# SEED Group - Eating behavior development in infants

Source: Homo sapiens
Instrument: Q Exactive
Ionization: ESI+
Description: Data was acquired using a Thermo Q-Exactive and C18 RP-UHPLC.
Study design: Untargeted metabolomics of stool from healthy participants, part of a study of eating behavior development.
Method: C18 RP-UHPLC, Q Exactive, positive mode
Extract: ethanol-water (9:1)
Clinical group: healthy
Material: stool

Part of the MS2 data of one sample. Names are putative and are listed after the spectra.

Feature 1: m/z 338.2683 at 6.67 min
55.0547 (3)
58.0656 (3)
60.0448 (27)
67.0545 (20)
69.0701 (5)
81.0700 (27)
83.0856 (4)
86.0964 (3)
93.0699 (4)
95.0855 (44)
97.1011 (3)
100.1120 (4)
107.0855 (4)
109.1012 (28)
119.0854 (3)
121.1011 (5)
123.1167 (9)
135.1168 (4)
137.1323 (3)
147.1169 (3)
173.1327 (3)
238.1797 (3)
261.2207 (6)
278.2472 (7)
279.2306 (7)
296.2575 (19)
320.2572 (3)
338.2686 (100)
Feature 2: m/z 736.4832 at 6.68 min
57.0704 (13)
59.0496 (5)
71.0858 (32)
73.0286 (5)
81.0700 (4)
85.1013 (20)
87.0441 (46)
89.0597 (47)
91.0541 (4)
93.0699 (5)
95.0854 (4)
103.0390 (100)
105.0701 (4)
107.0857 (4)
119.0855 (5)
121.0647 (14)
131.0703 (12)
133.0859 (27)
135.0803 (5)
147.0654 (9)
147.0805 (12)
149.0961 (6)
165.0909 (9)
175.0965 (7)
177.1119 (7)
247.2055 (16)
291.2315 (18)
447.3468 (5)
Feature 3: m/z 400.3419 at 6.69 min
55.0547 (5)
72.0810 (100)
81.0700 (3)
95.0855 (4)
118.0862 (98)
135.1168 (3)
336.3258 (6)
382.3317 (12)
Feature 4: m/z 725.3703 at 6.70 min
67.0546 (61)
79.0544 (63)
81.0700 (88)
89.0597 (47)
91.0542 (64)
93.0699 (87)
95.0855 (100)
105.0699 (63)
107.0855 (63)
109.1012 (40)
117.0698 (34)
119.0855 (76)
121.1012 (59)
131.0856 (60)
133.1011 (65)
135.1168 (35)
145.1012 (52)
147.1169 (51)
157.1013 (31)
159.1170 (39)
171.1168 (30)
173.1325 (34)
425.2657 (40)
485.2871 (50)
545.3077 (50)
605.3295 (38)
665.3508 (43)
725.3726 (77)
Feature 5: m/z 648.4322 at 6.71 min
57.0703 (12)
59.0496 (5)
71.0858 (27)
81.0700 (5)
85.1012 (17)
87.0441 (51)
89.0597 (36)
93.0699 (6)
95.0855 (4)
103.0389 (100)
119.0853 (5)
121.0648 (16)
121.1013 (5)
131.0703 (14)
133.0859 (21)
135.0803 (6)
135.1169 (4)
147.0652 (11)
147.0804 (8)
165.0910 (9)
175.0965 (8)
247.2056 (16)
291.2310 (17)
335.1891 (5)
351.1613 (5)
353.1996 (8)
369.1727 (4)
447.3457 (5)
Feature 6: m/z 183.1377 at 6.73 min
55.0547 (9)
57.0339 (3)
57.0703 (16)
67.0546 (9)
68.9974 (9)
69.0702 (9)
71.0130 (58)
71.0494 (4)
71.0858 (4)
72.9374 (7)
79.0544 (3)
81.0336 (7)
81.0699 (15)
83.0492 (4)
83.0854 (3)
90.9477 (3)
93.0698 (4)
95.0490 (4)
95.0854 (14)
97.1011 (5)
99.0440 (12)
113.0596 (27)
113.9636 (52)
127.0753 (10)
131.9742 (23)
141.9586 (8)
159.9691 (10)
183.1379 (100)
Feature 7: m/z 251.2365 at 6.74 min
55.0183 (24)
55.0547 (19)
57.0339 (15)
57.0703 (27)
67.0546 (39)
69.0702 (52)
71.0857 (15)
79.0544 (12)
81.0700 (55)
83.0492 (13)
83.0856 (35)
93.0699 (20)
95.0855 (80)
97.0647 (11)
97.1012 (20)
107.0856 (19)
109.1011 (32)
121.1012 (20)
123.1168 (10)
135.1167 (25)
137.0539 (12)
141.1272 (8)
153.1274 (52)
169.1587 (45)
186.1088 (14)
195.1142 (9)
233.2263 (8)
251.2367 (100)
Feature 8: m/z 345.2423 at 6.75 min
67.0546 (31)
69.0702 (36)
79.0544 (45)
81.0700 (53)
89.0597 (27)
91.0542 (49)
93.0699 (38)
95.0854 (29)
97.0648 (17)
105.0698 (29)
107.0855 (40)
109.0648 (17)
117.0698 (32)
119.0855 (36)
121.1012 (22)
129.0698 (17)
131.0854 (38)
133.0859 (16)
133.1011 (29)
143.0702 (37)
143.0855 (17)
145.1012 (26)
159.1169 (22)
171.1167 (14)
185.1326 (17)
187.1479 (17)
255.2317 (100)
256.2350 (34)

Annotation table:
1 (338.2683): Composition C20H36NO3+; not identified further.
2 (736.4832): Likely formula C37H66O13 ([M+NH4]+, ion C37H70NO13+). Class: Phenol ethers.
Chance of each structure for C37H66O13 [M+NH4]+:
  CCCCCCCCCc1ccc(OCCOCCOCCOCCOCCOCCOCCOCCOCCOCCOCC(=O)O)cc1 45%
  CCC(C)CCC(CC)c1ccc(OCCOCCOCCOCCOCCOCCOCCOCCOCCOCCOCC(=O)O)cc1 7%
  not listed 48%
3 (400.3419): Composition C23H46NO4+; not identified further. Class: Carboxylic acids and derivatives.
4 (725.3703): C37H57O14+ fits the precursor and fragments; [M+H]+ of C37H56O14. Structure not assigned.
5 (648.4322): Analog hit: Nonoxynol-9 | CCCCCCCCCc1ccc(OCCOCCOCCOCCOCCOCCOCCOCCOCCO)cc1 | [M+NH4]+ | delta +13.9793 | +O -H2. So [M+NH4]+ of C33H58O11. The formula is firmer than the structure.
6 (183.1377): Likely formula C11H18O2 ([M+H]+, ion C11H19O2+).
7 (251.2365): Likely formula C17H30O ([M+H]+, ion C17H31O+). Class: Organooxygen compounds.
Chance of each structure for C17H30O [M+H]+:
  CCCCCCCCC(=O)C=CC1CCCCC1 (in silico) 11%
  not listed 89%
8 (345.2423): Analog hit: FA 20:4;O | [M+H-H2O]+ | delta +42.0106 | +C2H2O. That gives C22H33O3+. The scaffold is a hypothesis.
